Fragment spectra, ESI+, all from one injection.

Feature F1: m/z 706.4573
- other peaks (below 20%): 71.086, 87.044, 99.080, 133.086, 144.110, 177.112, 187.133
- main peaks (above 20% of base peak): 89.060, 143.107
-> C32H68NO15+; most likely C32H64O15 as [M+NH4]+. No structure assigned. (p = 0.99). Retention time: 4.6 min.
Structure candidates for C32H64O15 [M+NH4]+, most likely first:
  0.18 CCCCCC(=O)OCCOCCOCCOCCOCCOCCOCCOCCOCCOCCOCCOCCOCCO (in silico)
  0.82 none of these

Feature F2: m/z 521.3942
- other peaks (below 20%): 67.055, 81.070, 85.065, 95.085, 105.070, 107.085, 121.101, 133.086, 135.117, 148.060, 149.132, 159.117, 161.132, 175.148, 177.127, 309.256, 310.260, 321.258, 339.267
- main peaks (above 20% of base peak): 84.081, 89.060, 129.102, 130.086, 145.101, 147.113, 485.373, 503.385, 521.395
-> C30H53N2O5+; most likely C30H52N2O5 as [M+H]+. No structure assigned. Class: Steroids and steroid derivatives. (p = 0.96). Retention time: 4.7 min.

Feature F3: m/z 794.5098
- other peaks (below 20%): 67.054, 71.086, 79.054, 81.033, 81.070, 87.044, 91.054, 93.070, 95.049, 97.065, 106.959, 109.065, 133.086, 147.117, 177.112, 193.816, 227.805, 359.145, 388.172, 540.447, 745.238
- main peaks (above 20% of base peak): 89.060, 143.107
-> C36H76NO17+; most likely C36H72O17 as [M+NH4]+. No structure assigned. (p = 0.94). Retention time: 4.7 min.
Structure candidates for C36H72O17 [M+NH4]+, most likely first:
  0.15 CCCCCC(=O)OCCOCCOCCOCCOCCOCCOCCOCCOCCOCCOCCOCCOCCOCCOCCO (in silico)
  0.07 CCC(C)(C)C(=O)OCCOCCOCCOCCOCCOCCOCCOCCOCCOCCOCCOCCOCCOCCOCCO
  0.78 none of these

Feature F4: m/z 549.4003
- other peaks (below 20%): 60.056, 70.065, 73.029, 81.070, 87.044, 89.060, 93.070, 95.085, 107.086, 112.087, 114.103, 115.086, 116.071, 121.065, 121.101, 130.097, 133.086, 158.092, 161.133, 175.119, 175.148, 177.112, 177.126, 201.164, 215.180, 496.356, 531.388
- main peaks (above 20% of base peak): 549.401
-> Arg-UDCA, CC(CCC(=O)NC(CCCNC(=N)N)C(=O)O)C1CCC2C3C(O)CC4CC(O)CCC4(C)C3CCC12C or a close isomer (C30H52N4O5, [M+H]+). Class: Steroids and steroid derivatives. (p = 0.92). Retention time: 4.8 min.

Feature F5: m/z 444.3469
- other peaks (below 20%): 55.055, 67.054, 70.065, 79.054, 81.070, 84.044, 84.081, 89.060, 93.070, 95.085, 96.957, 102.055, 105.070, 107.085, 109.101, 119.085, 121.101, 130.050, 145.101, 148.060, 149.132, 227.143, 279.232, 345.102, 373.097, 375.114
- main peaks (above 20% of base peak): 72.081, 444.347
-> Ion formula C28H46NO3+; adduct and structure open. (p = 0.97). Retention time: 4.8 min.

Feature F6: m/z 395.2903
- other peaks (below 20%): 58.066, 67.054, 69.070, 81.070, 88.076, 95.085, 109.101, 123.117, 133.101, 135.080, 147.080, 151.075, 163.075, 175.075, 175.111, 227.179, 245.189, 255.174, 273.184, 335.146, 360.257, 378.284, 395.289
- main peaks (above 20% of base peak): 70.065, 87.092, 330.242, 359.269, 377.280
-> C22H39N2O4+; most likely C22H38N2O4 as [M+H]+. No structure assigned. (p = 0.84). Retention time: 4.8 min.

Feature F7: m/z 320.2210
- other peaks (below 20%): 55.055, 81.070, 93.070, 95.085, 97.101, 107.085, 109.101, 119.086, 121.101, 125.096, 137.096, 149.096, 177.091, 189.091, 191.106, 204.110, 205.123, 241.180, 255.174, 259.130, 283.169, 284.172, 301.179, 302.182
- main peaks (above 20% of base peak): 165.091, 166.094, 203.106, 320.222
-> Ion formula C19H30NO3+; adduct and structure open. (p = 0.97). Retention time: 4.9 min.

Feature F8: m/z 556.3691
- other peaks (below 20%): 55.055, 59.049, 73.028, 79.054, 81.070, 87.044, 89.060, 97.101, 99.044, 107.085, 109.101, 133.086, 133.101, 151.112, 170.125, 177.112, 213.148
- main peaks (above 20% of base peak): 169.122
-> C26H54NO11+; most likely C26H50O11 as [M+NH4]+. No structure assigned. (p = 0.95). Retention time: 4.9 min.
Structure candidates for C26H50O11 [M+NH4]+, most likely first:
  0.10 C=CCCCCCC(=O)OCCOCCOCCOCCOCCOCCOCCOCCOCCO (in silico)
  0.90 none of these

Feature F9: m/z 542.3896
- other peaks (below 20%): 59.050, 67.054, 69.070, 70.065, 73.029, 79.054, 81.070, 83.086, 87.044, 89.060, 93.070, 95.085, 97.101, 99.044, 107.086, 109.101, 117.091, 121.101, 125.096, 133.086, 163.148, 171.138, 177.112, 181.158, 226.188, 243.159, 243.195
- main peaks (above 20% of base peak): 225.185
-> C26H56NO10+; most likely C26H52O10 as [M+NH4]+. No structure assigned. Class: Fatty Acyls. (p = 0.99). Retention time: 4.9 min.
Structure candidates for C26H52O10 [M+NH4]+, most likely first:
  0.12 O=C(CCCCCCCCCCCO)OCCOCCOCCOCCOCCOCCOCCO (in silico)
  0.88 none of these

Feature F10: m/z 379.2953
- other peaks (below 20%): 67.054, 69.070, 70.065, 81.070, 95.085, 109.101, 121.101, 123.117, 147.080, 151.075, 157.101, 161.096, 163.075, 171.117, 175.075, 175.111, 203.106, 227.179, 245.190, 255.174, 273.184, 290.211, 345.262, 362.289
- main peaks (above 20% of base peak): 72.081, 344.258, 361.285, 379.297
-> C22H39N2O3+; most likely C22H38N2O3 as [M+H]+. No structure assigned. (p = 0.89). Retention time: 4.9 min.

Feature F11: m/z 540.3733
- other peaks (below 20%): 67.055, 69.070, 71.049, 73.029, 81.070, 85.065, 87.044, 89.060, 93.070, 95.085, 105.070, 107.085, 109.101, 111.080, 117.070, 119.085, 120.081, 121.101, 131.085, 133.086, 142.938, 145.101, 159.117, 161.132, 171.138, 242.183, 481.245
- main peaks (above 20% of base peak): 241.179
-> C26H54NO10+; most likely C26H50O10 as [M+NH4]+. No structure assigned. (p = 0.96). Retention time: 5.0 min.

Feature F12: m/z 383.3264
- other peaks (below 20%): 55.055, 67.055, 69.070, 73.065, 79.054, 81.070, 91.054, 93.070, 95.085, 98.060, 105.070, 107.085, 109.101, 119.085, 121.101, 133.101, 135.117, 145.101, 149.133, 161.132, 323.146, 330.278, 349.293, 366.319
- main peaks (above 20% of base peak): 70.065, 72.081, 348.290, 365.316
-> C22H43N2O3+; most likely C22H42N2O3 as [M+H]+. No structure assigned. (p = 0.97). Retention time: 5.0 min.

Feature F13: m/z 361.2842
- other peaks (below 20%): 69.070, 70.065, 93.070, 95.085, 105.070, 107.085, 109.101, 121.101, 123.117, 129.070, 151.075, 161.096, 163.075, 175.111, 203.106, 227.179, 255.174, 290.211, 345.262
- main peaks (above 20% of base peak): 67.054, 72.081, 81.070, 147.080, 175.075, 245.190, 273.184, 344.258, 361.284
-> Ion formula C22H37N2O2+; adduct and structure open. (p = 0.99). Retention time: 5.1 min.

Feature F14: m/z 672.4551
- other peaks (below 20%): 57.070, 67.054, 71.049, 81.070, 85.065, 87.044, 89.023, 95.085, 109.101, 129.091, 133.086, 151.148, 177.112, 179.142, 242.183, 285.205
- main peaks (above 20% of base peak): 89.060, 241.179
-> C32H66NO13+; most likely C32H62O13 as [M+NH4]+. No structure assigned. (p = 0.94). Retention time: 5.1 min.

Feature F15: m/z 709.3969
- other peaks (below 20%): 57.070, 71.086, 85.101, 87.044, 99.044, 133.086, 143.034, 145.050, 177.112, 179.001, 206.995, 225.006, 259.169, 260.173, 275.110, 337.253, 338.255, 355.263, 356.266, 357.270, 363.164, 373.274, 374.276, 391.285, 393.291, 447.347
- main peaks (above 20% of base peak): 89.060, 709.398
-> C32H62NaO15+; most likely C32H62O15 as [M+Na]+. No structure assigned. Class: Carboxylic acids and derivatives. This ion alone may not settle the call. (p = 0.92). Retention time: 5.3 min.

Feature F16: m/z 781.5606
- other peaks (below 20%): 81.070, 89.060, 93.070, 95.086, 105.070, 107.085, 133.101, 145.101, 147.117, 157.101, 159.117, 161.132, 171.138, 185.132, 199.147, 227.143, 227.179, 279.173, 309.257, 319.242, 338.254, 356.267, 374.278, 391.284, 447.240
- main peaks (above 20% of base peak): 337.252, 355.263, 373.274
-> Ion formula C48H77O8+; adduct and structure open. Class: Steroids and steroid derivatives. (p = 0.98). Retention time: 5.3 min.

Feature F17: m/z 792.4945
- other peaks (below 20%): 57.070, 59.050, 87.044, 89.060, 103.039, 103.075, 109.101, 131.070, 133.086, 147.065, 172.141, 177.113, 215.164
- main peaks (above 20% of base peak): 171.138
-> C36H74NO17+; most likely C36H70O17 as [M+NH4]+. No structure assigned. Class: Carboxylic acids and derivatives. (p = 0.95). Retention time: 5.3 min.

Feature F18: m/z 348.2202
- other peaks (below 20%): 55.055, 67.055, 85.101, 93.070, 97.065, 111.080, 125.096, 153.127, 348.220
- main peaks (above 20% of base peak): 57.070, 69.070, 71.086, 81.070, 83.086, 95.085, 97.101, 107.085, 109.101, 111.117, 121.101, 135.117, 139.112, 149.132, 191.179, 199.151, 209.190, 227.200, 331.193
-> Ion formula C17H34NO4S+; adduct and structure open. (p = 0.99). Retention time: 5.4 min.

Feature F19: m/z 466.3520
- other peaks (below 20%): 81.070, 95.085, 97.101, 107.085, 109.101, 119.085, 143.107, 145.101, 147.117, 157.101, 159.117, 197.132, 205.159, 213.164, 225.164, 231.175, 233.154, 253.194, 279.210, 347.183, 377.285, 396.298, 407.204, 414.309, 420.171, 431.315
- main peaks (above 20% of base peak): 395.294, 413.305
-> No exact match. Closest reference: trihydroxycholestanoic acid, CC(CCCC(C)C1CCC2C3C(O)CC4CC(O)CCC4(C)C3CC(O)C12C)C(=O)O ([M+NH4]+ 468.3684), shifted by -2.0157 (-H2). Formula C27H44O5, [M+NH4]+. Likely change: two fewer hydrogens (one more ring or double bond). Treat the relationship as a lead only. Retention time: 5.4 min.

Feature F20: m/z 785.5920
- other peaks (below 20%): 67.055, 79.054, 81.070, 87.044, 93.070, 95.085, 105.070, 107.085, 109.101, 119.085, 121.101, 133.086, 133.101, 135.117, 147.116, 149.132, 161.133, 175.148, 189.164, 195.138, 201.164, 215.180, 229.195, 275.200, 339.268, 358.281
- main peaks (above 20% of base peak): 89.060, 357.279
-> Ion formula C48H81O8+; adduct and structure open. (p = 1.00). Retention time: 5.6 min.
Structure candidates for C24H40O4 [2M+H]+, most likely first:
  0.08 ChenoDeoxyCholic acid, CC(CCC(=O)O)C1CCC2C3C(O)CC4CC(O)CCC4(C)C3CCC12C
  0.05 Hyodeoxycholic acid, CC(CCC(=O)O)C1CCC2C3CC(O)C4CC(O)CCC4(C)C3CCC12C
  0.87 none of these

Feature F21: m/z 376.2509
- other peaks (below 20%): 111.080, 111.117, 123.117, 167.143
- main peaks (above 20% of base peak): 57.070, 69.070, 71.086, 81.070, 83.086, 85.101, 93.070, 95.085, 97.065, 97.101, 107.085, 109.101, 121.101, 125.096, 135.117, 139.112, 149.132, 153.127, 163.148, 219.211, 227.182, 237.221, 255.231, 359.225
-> C19H38NO4S+; most likely C19H37NO4S as [M+H]+. No structure assigned. (p = 0.93). Retention time: 6.0 min.

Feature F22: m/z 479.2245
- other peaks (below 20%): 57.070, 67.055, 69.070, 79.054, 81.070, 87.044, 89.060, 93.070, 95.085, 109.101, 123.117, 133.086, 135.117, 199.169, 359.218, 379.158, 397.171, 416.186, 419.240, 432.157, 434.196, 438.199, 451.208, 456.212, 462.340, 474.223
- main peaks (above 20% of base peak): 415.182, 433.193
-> Unassigned. Retention time: 6.0 min.

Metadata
Sample origin: Homo sapiens
Acquired on: Q Exactive
Study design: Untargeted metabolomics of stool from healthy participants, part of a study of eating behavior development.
Extract: ethanol-water (9:1)
Material: stool
Clinical group: healthy
Method: C18 RP-UHPLC, Q Exactive, positive mode
Study: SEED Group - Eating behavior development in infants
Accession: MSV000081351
